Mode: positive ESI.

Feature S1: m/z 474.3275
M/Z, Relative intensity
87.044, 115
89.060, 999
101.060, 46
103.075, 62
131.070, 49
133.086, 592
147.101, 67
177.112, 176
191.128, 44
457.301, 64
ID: Level 3: related to the [M+NH4]+ ion of undecaethylene glycol, OCCOCCOCCOCCOCCOCCOCCOCCOCCOCCOCCO, with -CH2O2 (-46.0055 Da). That gives C21H44O10 ([M+NH4]+). The scaffold is a hypothesis. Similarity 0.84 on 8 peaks. tR 309 s.
Peak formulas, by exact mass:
  87.044 = C4H7O2+
  89.060 = C4H9O2+
  131.070 = C6H11O3+
  133.086 = C6H13O3+
  177.112 = C8H17O4+
  457.301 = C21H45O10+ (NH3 lost)

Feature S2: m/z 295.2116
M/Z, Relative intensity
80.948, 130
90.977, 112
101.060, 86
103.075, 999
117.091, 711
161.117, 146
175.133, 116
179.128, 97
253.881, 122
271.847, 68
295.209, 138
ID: Likely formula C14H30O6 ([M+H]+, ion C14H31O6+). (p = 0.96). tR 294 s.
Peak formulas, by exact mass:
  101.060 = C5H9O2+
  103.075 = C5H11O2+
  117.091 = C6H13O2+
  161.117 = C8H17O3+
  175.133 = C9H19O3+
  179.128 = C8H19O4+
  295.209 = C14H31O6+ (precursor)
Possible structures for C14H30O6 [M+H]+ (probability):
  14% CC(O)COC(C)COC(C)COC(C)COCCO (in silico)
  3% CC(O)COCC(C)OCCOC(C)COCC(C)O
  83% not listed

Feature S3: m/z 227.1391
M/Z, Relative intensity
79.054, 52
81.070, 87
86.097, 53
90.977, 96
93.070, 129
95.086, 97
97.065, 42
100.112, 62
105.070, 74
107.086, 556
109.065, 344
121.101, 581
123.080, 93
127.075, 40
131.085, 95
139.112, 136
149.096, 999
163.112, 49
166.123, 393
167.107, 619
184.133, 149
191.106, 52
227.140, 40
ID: Ion formula C11H19N2O3+; adduct and structure open. This ion alone may not settle the call. (p = 0.95). tR 313 s.
Peak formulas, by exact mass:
  79.054 = C6H7+
  81.070 = C6H9+
  86.097 = C5H12N+
  93.070 = C7H9+
  95.086 = C7H11+
  97.065 = C6H9O+
  100.112 = C6H14N+
  105.070 = C8H9+
  107.086 = C8H11+
  109.065 = C7H9O+
  121.101 = C9H13+
  123.080 = C8H11O+
  127.075 = C7H11O2+
  131.085 = C10H11+ (CH8N2O3 lost)
  139.112 = C9H15O+ (C2H4N2O2 lost)
  149.096 = C10H13O+ (CH6N2O2 lost)
  166.123 = C10H16NO+ (CH3NO2 lost)
  167.107 = C10H15O2+ (CH4N2O lost)
  184.133 = C10H18NO2+ (HNCO lost)
  227.140 = C11H19N2O3+ (precursor)

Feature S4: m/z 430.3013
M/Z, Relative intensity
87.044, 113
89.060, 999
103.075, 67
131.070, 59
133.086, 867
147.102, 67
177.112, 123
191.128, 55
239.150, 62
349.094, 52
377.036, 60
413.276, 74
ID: Likely formula C19H40O9 ([M+NH4]+, ion C19H44NO9+). (p = 0.96). tR 302 s.
Peak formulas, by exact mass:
  87.044 = C4H7O2+
  89.060 = C4H9O2+
  103.075 = C5H11O2+
  131.070 = C6H11O3+
  133.086 = C6H13O3+
  147.102 = C7H15O3+
  177.112 = C8H17O4+
  191.128 = C9H19O4+
  239.150 = C10H23O6+
  413.276 = C19H41O9+ (NH3 lost)

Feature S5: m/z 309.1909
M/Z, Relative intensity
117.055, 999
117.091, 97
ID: Likely formula C14H28O7 ([M+H]+, ion C14H29O7+). (p = 0.91). tR 312 s.
Peak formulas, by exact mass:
  117.055 = C5H9O3+
  117.091 = C6H13O2+

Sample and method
Source given for the study: environmental samples
MS platform: Q Exactive
Study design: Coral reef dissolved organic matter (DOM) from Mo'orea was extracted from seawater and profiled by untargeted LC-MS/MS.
Method: Q Exactive LC-MS/MS, PPL extract
Material: seawater DOM (PPL extract)
Setting: coral reef, Mo'orea
Study: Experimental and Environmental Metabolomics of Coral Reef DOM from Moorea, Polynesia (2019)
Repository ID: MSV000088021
